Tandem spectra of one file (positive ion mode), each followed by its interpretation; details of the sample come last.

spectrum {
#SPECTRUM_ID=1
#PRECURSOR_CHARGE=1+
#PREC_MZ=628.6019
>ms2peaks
57.0707/3 | 67.0550/3 | 81.0703/4 | 88.0169/3 | 89.0606/5 | 95.0861/5 C7H11+ | 121.1010/4 | 133.0865/4 |
250.2518/10 | 252.2683/11 | 262.2536/87 C18H32N+ | 264.2690/100 C18H34N+ | 280.2652/13 C18H34NO+ | 282.2806/14 C18H36NO+ | 308.9396/3 | 313.2737/4 |
335.1609/3 | 340.3239/3 | 547.3694/3
}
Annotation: ceramide; Cer 42:3;O2; C42H79NO3; [M+H-H2O]+. Eluted at 808 s.

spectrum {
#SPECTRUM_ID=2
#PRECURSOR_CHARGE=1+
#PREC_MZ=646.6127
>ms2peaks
57.0707/11 C4H9+ | 69.0708/9 C5H9+ | 71.0865/8 C5H11+ | 81.0706/16 C6H9+ | 83.0862/9 C6H11+ | 95.0862/13 C7H11+ | 102.0914/8 C5H12NO+ | 109.1024/10 C8H13+ |
115.9648/19 | 121.1015/9 C9H13+ | 156.9916/16 | 213.9324/29 | 236.9484/12 | 252.2702/19 C17H34N+ | 262.2538/58 C18H32N+ | 264.2693/100 C18H34N+ |
278.2865/14 C19H36N+ | 280.2652/17 C18H34NO+ | 282.2798/17 C18H36NO+ | 285.2433/20 C17H33O3+ | 297.2438/10 C18H33O3+ | 299.2592/14 C18H35O3+
}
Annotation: ceramide; Cer 42:3;O2; C42H79NO3; [M+H]+. Eluted at 809 s.

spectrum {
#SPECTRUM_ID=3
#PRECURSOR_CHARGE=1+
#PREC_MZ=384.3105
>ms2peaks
57.0707/66 C4H9+ | 67.0549/36 C5H7+ | 69.0707/32 C5H9+ | 81.0706/70 C6H9+ | 82.0657/38 C5H8N+ | 83.0861/62 C6H11+ | 95.0862/98 C7H11+ | 97.0654/79 C6H9O+ |
97.1011/31 C7H13+ | 107.0860/32 C8H11+ | 109.0653/84 C7H9O+ | 109.1017/46 C8H13+ | 121.1024/37 C9H13+ | 123.1170/58 C9H15+ | 128.0711/74 C6H10NO2+ | 135.1174/41 C10H15+ |
175.0766/30 C11H11O2+ | 202.1084/31 C9H16NO4+ | 220.8190/39 | 336.2899/57 C21H38NO2+ loss of CH4O2 | 348.2909/51 C22H38NO2+ loss of 2 H2O | 366.3028/100 C22H40NO3+ loss of H2O
}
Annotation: Ion formula C22H42NO4+; adduct and structure open. (p = 0.94). Eluted at 810 s.

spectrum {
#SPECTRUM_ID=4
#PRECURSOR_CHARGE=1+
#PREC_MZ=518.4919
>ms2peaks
57.0707/4 C4H9+ | 62.0608/4 C2H8NO+ | 69.0707/3 | 73.9341/3 | 81.0706/5 C6H9+ | 83.0862/4 C6H11+ | 95.0856/4 C7H11+ | 102.0919/12 C5H12NO+ |
104.1077/4 | 123.1164/4 | 202.1072/4 | 222.0740/12 | 250.2538/12 C17H32N+ | 260.1487/4 | 262.2535/100 C18H32N+ | 264.2691/70 C18H34N+ |
280.2644/14 C18H34NO+ | 368.3544/9 C23H46NO2+ | 500.4804/6
}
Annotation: Cer 34:2;O2, C34H65NO3, [M+H-H2O]+; ceramide by its class-specific fragments. Eluted at 810 s.

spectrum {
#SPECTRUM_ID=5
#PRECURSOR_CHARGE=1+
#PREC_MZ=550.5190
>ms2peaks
81.0707/19 C6H9+ | 83.0861/13 C6H11+ | 93.0702/13 C7H9+ | 95.0863/28 C7H11+ | 107.0857/14 C8H11+ | 109.1016/18 C8H13+ | 119.0861/21 C9H11+ | 121.1017/18 C9H13+ |
131.0863/20 C10H11+ | 133.1014/13 C10H13+ | 145.1017/21 C11H13+ | 157.1019/18 C12H13+ | 159.1169/17 C12H15+ | 173.1328/38 C13H17+ | 264.2689/57 C18H34N+ | 267.2339/24 C17H31O2+ |
276.2689/20 C19H34N+ | 284.2939/16 | 306.2806/22 C20H36NO+ | 378.4090/18 | 532.5102/27 C35H66NO2+ loss of H2O | 550.5222/100 C35H68NO3+ precursor
}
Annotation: [M+H]+ of Cer 35:2;O2, C35H67NO3 (rule-based lipid annotation). Only the total of carbons and double bonds is known. Eluted at 811 s.

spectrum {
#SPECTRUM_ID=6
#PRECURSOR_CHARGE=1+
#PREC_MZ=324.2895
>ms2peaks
57.0706/21 C4H9+ | 62.0609/100 C2H8NO+ | 67.0549/7 C5H7+ | 69.0705/11 C5H9+ | 71.0862/9 C5H11+ | 81.0703/21 C6H9+ | 83.0859/13 C6H11+ | 85.1014/7 C6H13+ |
93.0706/7 C7H9+ | 95.0858/20 C7H11+ | 97.1014/16 C7H13+ | 107.0856/7 C8H11+ | 109.1014/15 C8H13+ | 121.1018/9 C9H13+ | 123.1171/14 C9H15+ | 135.1172/10 C10H15+ |
149.1333/9 C11H17+ | 178.1057/13 | 238.1284/8 | 296.1790/6 | 306.2805/14 C20H36NO+ loss of H2O | 324.2868/25
}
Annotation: Level 3: NAE 18:2 | C20H37NO2 | [M+H]+. Eluted at 811 s.

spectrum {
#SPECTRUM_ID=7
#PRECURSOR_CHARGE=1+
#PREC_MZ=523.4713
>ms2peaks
55.0550/14 C4H7+ | 57.0707/98 C4H9+ | 67.0550/29 C5H7+ | 69.0707/55 C5H9+ | 71.0864/85 C5H11+ | 81.0707/79 C6H9+ | 83.0863/49 C6H11+ | 85.1019/53 C6H13+ |
95.0862/100 C7H11+ | 97.1019/38 C7H13+ | 104.1075/7 | 109.1017/60 C8H13+ | 111.1175/31 C8H15+ | 123.1174/38 C9H15+ | 125.1327/7 C9H17+ | 137.1328/20 C10H17+ |
151.1487/11 C11H19+ | 184.0740/20 | 207.2113/5 C15H27+ | 225.2223/8 C15H29O+ | 424.2300/7 | 505.5204/13
}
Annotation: Ion formula C33H63O4+; adduct and structure open. Class: Glycerolipids. (p = 1.00). Eluted at 812 s.

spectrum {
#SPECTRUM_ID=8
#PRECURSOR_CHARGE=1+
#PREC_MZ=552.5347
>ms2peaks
57.0708/3 C4H9+ | 60.0452/7 C2H6NO+ | 67.0550/4 C5H7+ | 69.0708/3 C5H9+ | 71.0865/3 C5H11+ | 81.0707/7 C6H9+ | 83.0863/4 C6H11+ | 84.0453/3 C4H6NO+ |
95.0862/8 C7H11+ | 97.1020/4 C7H13+ | 109.1019/5 C8H13+ | 123.1176/3 C9H15+ | 142.9384/3 | 266.2845/7 C18H36N+ | 268.2641/4 C17H34NO+ | 270.2798/3 C17H36NO+ |
284.2957/8 C18H38NO+ | 308.2960/11 C20H38NO+ | 326.3062/34 C20H40NO2+ | 340.3216/4 C21H42NO2+ | 534.5262/27 C35H68NO2+ loss of H2O | 552.5365/100 C35H70NO3+ precursor
}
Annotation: Ion formula C35H70NO3+; adduct and structure open. (p = 1.00). Eluted at 812 s.

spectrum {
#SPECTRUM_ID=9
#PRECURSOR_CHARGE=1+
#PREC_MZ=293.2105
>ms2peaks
57.0707/11 C4H9+ | 67.0550/29 C5H7+ | 69.0706/13 C5H9+ | 81.0707/47 C6H9+ | 83.0863/17 C6H11+ | 95.0499/18 C6H7O+ | 95.0862/54 C7H11+ | 97.1017/12 C7H13+ |
107.0859/13 C8H11+ | 109.1018/30 C8H13+ | 121.1014/18 C9H13+ | 123.1173/15 C9H15+ | 133.1014/12 C10H13+ | 135.1170/15 C10H15+ | 149.0964/13 C10H13O+ | 151.1124/28 C10H15O+ |
159.1174/11 C12H15+ | 163.1122/18 C11H15O+ | 177.1281/12 C12H17O+ | 223.1328/14 | 275.2010/36 C18H27O2+ loss of H2O | 293.2119/100 C18H29O3+ precursor
}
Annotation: Ion formula C18H29O3+; adduct and structure open. Class: Fatty Acyls. (p = 1.00). Eluted at 813 s.

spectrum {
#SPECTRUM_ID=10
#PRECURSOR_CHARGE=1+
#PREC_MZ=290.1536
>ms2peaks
71.0860/2 C5H11+ | 80.0499/4 C5H6N+ | 81.0702/2 C6H9+ | 91.0549/7 C7H7+ | 109.1018/2 C8H13+ | 118.0660/2 C8H8N+ | 142.0507/2 | 143.0862/5 C11H11+ |
145.1013/4 C11H13+ | 163.0760/2 | 164.1073/3 C10H14NO+ | 170.0973/3 C12H12N+ | 171.0815/7 C12H11O+ | 171.1046/18 C12H13N+• | 172.0888/4 C12H12O+• | 178.1601/2 |
227.1810/2 | 245.1909/4 | 262.1599/21 C19H20N+ loss of CO | 267.0599/2 | 273.1863/2 | 290.1547/100 C20H20NO+ precursor
}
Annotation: Level 4: C20H20NO+. Eluted at 813 s.

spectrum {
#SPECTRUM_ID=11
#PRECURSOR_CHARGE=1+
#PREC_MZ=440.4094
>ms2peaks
57.0705/3 | 62.0609/14 C2H8NO+ | 85.0652/3 | 102.0919/4 C5H12NO+ | 123.1173/5 C9H15+ | 177.0546/2 | 283.2644/27 C18H35O2+ | 299.2602/6 C18H35O3+ |
300.2910/21 C18H38NO2+ | 340.3220/100 C21H42NO2+ | 384.3466/3 | 440.4119/58 C27H54NO3+ precursor
}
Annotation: Ion C27H54NO3+, likely [M+H]+ of C27H53NO3; structure open. (p = 0.97). Eluted at 814 s.
Ranked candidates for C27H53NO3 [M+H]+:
CCCCCCCCCCCCCCCC(=O)OCCN1C(C)(C)CC(O)CC1(C)C (in silico) 20%
none of these 80%

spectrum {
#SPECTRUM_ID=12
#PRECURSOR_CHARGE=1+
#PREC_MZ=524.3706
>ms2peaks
55.0551/8 C4H7+ | 57.0707/46 C4H9+ | 60.0453/12 C2H6NO+ | 67.0550/17 C5H7+ | 69.0707/29 C5H9+ | 71.0863/36 C5H11+ | 81.0707/37 C6H9+ | 83.0863/22 C6H11+ |
85.1019/22 C6H13+ | 95.0863/43 C7H11+ | 97.1019/16 C7H13+ | 104.1077/69 C5H14NO+ | 109.1018/24 C8H13+ | 111.1175/11 C8H15+ | 123.1175/15 C9H15+ | 137.1327/8 C10H17+ |
184.0739/100 C5H15NO4P+ | 252.2691/12 C17H34N+ | 264.2689/8 C18H34N+ | 270.2802/16 C17H36NO+ | 312.2899/17 | 506.4937/15
}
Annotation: Fragments are those of a lysophosphatidylcholine. Mass fits LPC 18:0, C26H54NO7P, as [M+H]+. Eluted at 814 s.

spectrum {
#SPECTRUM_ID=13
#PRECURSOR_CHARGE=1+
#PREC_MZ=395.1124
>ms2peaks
57.0707/7 C4H9+ | 69.0707/9 C5H9+ | 71.0862/4 | 81.0706/10 C6H9+ | 83.0864/10 C6H11+ | 95.0863/9 C7H11+ | 97.1016/6 | 109.1017/8 |
123.1171/4 | 135.1173/4 | 145.0291/23 C9H5O2+ | 145.0607/4 | 147.1175/5 | 149.1331/4 | 161.1332/4 | 173.1333/5 |
175.1483/4 | 177.0553/100 C10H9O3+ | 219.0663/5 C12H11O4+ | 220.9185/4 | 269.1871/5 | 348.2399/4
}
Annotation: Ion formula probably C22H19O7+. (p = 0.57). Eluted at 814 s.

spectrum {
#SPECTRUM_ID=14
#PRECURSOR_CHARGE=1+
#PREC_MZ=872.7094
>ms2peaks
86.0972/6 C5H12N+ | 184.0740/100 C5H15NO4P+ | 533.2551/13 | 534.2593/18 | 592.2730/7 | 593.2756/30 | 594.2808/29
}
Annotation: phosphatidylcholine; PC 42:1; C50H98NO8P; [M+H]+. Eluted at 814 s.

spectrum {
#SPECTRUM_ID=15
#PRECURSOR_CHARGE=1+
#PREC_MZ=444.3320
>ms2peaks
69.0706/4 | 83.0864/3 | 93.0703/3 | 144.0661/18 C6H10NO3+ | 156.0668/4 C7H10NO3+ | 158.0816/3 | 168.0661/6 C8H10NO3+ | 170.0825/5 C8H12NO3+ |
182.0818/5 C9H12NO3+ | 186.0768/51 C8H12NO4+ | 188.0924/3 | 200.0923/3 | 285.1614/17 | 362.3062/3 | 380.3164/7 C23H42NO3+ loss of CH2O2 + H2O | 384.2756/5 C21H38NO5+ loss of C3H8O |
390.3008/4 | 398.3274/14 C23H44NO4+ loss of CH2O2 | 401.2069/3 | 408.3133/24 C24H42NO4+ loss of 2 H2O | 426.3232/100 C24H44NO5+ loss of H2O | 444.3374/33 C24H46NO6+ precursor
}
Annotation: Ion formula C24H46NO6+; adduct and structure open. (p = 0.98). Eluted at 815 s.

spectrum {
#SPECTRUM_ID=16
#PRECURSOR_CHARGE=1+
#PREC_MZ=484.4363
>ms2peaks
59.0495/2 | 62.0608/8 C2H8NO+ | 73.0292/21 C3H5O2+ | 85.0649/3 | 102.0923/4 | 103.0761/4 | 123.1176/7 C9H15+ | 129.0916/5 C7H13O2+ |
283.2644/19 C18H35O2+ | 291.1589/2 | 300.2908/11 C18H38NO2+ | 313.2751/2 | 340.3219/100 C21H42NO2+ | 341.3257/2 | 366.3376/2 | 484.4376/40 C29H58NO4+ precursor
}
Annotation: Ion formula C29H58NO4+; adduct and structure open. Class: Fatty Acyls. (p = 0.92). Eluted at 815 s.

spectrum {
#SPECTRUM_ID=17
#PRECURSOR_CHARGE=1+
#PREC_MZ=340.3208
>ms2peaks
57.0707/4 C4H9+ | 69.0708/2 | 71.0863/3 | 81.0707/2 | 83.0863/3 | 84.0815/15 C5H10N+ | 85.1019/2 | 95.0862/3 |
97.1020/2 | 102.0920/79 C5H12NO+ | 255.1127/5 | 283.2641/100 C18H35O2+ loss of C3H7N | 284.2668/5 | 285.1606/4 | 297.1609/9 | 313.1561/3 |
340.3215/85 C21H42NO2+ precursor
}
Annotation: Ion formula C21H42NO2+; adduct and structure open. (p = 0.97). Eluted at 815 s.
Ranked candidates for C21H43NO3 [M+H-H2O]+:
N-(2-hydroxyethyl)-N-(2-hydroxypropyl)hexadecanamide, CCCCCCCCCCCCCCCC(=O)N(CCO)CC(C)O 34%
none of these 66%

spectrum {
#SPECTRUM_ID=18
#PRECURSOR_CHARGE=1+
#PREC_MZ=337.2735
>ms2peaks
55.0551/24 C4H7+ | 57.0344/23 C3H5O+ | 57.0707/38 C4H9+ | 67.0551/57 C5H7+ | 69.0707/81 C5H9+ | 71.0863/22 C5H11+ | 79.0550/29 C6H7+ | 81.0707/100 C6H9+ |
83.0863/66 C6H11+ | 93.0706/51 C7H9+ | 95.0862/88 C7H11+ | 97.1019/53 C7H13+ | 107.0863/47 C8H11+ | 109.1017/49 C8H13+ | 111.1174/21 C8H15+ | 121.1017/61 C9H13+ |
123.1174/26 C9H15+ | 133.1016/22 C10H13+ | 135.1174/50 C10H15+ | 149.1330/28 C11H17+ | 303.3069/22 | 337.2734/26 C21H37O3+ precursor
}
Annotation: Ion formula C21H37O3+; adduct and structure open. (p = 1.00). Eluted at 815 s.

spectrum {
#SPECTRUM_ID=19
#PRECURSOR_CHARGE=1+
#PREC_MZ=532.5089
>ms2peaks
60.0453/9 C2H6NO+ | 67.0550/6 C5H7+ | 69.0706/7 C5H9+ | 70.0661/5 C4H8N+ | 79.0548/6 C6H7+ | 81.0705/9 C6H9+ | 93.0702/6 C7H9+ | 95.0862/8 C7H11+ |
105.0706/6 C8H9+ | 111.1174/7 C8H15+ | 119.0857/6 C9H11+ | 121.1019/7 C9H13+ | 133.1017/7 C10H13+ | 135.1170/7 C10H15+ | 250.2531/10 | 256.2645/19 C16H34NO+ |
259.2429/7 C19H31+ | 264.2697/23 C18H34N+ | 266.2837/8 | 276.2695/100 C19H34N+ | 294.2817/12 | 378.2094/16
}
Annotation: Ion C35H66NO2+, likely [M+H-H2O]+ of C35H67NO3; structure open. (p = 0.91). Eluted at 816 s.

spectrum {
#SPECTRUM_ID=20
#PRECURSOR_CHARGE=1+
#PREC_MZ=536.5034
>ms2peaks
57.0707/17 C4H9+ | 60.0452/17 C2H6NO+ | 67.0550/9 C5H7+ | 69.0705/16 C5H9+ | 71.0862/10 C5H11+ | 81.0706/22 C6H9+ | 83.0861/21 C6H11+ | 95.0863/30 C7H11+ |
97.1016/11 C7H13+ | 107.0859/14 C8H11+ | 109.1016/15 C8H13+ | 119.0861/11 C9H11+ | 121.1017/15 C9H13+ | 123.1173/11 C9H15+ | 237.2214/11 | 252.2690/24 C17H34N+ |
256.2645/9 C16H34NO+ | 262.2532/31 C18H32N+ | 264.2690/100 C18H34N+ | 280.2633/12 | 282.2815/20 C18H36NO+ | 518.5360/22
}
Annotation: [M+H]+ of Cer 34:2;O2, C34H65NO3 (rule-based lipid annotation). Eluted at 816 s.

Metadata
Source given for the study: cereal vinegar sediment (food)
Mass spectrometer: Q Exactive HF-X
Preparation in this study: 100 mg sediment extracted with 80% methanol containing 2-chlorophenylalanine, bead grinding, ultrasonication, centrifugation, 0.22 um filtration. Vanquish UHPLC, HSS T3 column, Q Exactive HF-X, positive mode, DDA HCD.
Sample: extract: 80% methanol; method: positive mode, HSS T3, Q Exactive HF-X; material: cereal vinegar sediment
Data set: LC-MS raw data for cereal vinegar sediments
